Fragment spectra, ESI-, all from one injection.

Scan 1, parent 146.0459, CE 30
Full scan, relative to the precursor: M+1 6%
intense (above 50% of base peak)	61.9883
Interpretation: The ion is C5H8NO4-. tR 52 s.

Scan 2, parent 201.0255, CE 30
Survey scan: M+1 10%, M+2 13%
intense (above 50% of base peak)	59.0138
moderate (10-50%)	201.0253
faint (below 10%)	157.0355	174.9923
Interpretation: Not annotated. tR 288 s.

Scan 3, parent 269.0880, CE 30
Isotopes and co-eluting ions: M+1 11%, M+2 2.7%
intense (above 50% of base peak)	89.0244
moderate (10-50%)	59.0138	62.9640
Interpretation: The ion is C9H17O9-. tR 56 s.

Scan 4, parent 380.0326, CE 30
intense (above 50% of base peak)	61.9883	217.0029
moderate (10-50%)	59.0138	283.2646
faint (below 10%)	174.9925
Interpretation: The ion is best explained as C16H9F3N3O3S-. tR 450 s.

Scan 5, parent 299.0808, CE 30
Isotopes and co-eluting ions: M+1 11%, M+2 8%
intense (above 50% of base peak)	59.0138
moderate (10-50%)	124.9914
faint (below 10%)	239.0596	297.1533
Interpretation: Fragments: 124.9914 C2H5O4S-, 59.0138 C2H3O2-. Formula only (level 4): ion C10H19O8S-; adduct uncertain. tR 3 s.

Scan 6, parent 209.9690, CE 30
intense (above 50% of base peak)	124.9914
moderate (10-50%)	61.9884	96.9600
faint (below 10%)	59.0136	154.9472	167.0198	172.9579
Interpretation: Not annotated. tR 159 s.

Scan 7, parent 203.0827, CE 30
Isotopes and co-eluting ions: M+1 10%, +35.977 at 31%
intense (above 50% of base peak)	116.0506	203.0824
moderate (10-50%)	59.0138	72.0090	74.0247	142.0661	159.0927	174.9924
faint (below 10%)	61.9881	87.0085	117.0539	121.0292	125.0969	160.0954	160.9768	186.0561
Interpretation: Peaks explained: 142.0661 C10H8N-, 116.0506 C8H6N-, 74.0247 C2H4NO2-. Formula C11H12N2O2, ion [M-H]-. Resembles Tryptophan (NC(Cc1c[nH]c2ccccc12)C(=O)O) but not peak for peak; possibly an isomer. Compound class: Organoheterocyclic compounds / Indoles and derivatives. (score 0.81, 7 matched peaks). tR 64 s.

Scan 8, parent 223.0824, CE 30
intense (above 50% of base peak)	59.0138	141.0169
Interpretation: The ion is C8H15O7-. tR 58 s.
Structure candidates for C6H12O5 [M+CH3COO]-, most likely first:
Rhamnose, CC1OC(O)C(O)C(O)C1O: 48%
1,5-anhydro-glucitol, OCC1OCC(O)C(O)C1O: 8%
none of these: 44%

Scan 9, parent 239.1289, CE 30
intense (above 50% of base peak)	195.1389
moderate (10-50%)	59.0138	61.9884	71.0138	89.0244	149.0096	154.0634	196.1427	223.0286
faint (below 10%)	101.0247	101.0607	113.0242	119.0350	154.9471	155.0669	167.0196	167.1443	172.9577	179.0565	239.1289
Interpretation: The ion is C13H19O4-. tR 56 s.

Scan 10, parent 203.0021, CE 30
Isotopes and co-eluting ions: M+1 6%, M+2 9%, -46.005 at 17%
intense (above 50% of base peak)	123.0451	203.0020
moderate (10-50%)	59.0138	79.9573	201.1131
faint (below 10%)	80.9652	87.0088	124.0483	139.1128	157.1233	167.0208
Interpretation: Fragments: 123.0451 C7H7O2-, 87.0088 C3H3O3-, 80.9652 HO3S-, 59.0138 C2H3O2-. The ion is C7H7O5S-. Class: Organic sulfuric acids and derivatives. tR 46 s.

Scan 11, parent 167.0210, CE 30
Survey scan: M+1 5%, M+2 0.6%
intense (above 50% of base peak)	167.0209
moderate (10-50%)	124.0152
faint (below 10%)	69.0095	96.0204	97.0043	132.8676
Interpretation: Main product ions: 124.0152 C4H2N3O2-, 96.0204 C3H2N3O-. Level 2: Uric acid | C5H4N4O3 | [M-H]- | [nH]1c(=O)[nH]c2c(=O)[nH]c(=O)[nH]c12. tR 46 s.

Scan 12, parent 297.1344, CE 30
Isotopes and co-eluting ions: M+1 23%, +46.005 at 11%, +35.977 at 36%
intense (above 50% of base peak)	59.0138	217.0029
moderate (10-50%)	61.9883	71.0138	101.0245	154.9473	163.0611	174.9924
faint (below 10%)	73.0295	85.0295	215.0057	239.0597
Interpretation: The ion is C15H21O6-. tR 64 s.

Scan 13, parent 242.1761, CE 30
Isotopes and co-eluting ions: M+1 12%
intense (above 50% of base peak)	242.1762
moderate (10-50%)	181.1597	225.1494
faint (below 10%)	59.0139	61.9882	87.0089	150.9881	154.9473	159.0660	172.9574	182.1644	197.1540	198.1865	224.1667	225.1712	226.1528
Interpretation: The ion is C13H24NO3-. tR 53 s.

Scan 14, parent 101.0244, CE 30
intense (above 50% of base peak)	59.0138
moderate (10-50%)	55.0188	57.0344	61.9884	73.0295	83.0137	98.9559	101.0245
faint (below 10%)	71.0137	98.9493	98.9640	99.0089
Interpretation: The ion is C4H5O3-. tR 57 s.

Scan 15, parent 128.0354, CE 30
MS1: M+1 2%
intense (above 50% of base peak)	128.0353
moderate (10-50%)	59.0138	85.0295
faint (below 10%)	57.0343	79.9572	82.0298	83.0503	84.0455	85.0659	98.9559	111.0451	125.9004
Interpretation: The ion is C5H6NO3-. tR 47 s.

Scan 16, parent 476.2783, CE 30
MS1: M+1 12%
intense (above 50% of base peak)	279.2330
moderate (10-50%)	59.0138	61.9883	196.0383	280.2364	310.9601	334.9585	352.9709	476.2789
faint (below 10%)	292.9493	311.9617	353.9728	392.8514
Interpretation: Fragments are those of a lysophosphatidylethanolamine. Mass fits LPE 18:2, C23H44NO7P, as [M-H]-. tR 207 s.

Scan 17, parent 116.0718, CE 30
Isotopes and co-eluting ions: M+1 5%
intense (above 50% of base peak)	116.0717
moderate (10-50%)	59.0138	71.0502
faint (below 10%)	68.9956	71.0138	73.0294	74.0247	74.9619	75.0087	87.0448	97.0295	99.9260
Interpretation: Fragments: 73.0294 C3H5O2-, 71.0502 C4H7O-, 71.0138 C3H3O2-, 59.0138 C2H3O2-. C5H10NO2-; most likely C5H11NO2 as [M-H]-. No structure assigned. tR 67 s.

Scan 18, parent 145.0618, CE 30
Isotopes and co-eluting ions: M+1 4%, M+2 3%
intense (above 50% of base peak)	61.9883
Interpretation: The ion is C5H9N2O3-. tR 79 s.

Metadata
Species: Homo sapiens
MS platform: Thermo Q Exactive Orbitrap
Sample metadata: material: blood serum; clinical group: healthy control; treatment: C; sample source: Blood serum; chromatography: Reversed phase; ACQUITY UPLC BEH C18 (50 x 2.1 mm, 1.7 µm)
Data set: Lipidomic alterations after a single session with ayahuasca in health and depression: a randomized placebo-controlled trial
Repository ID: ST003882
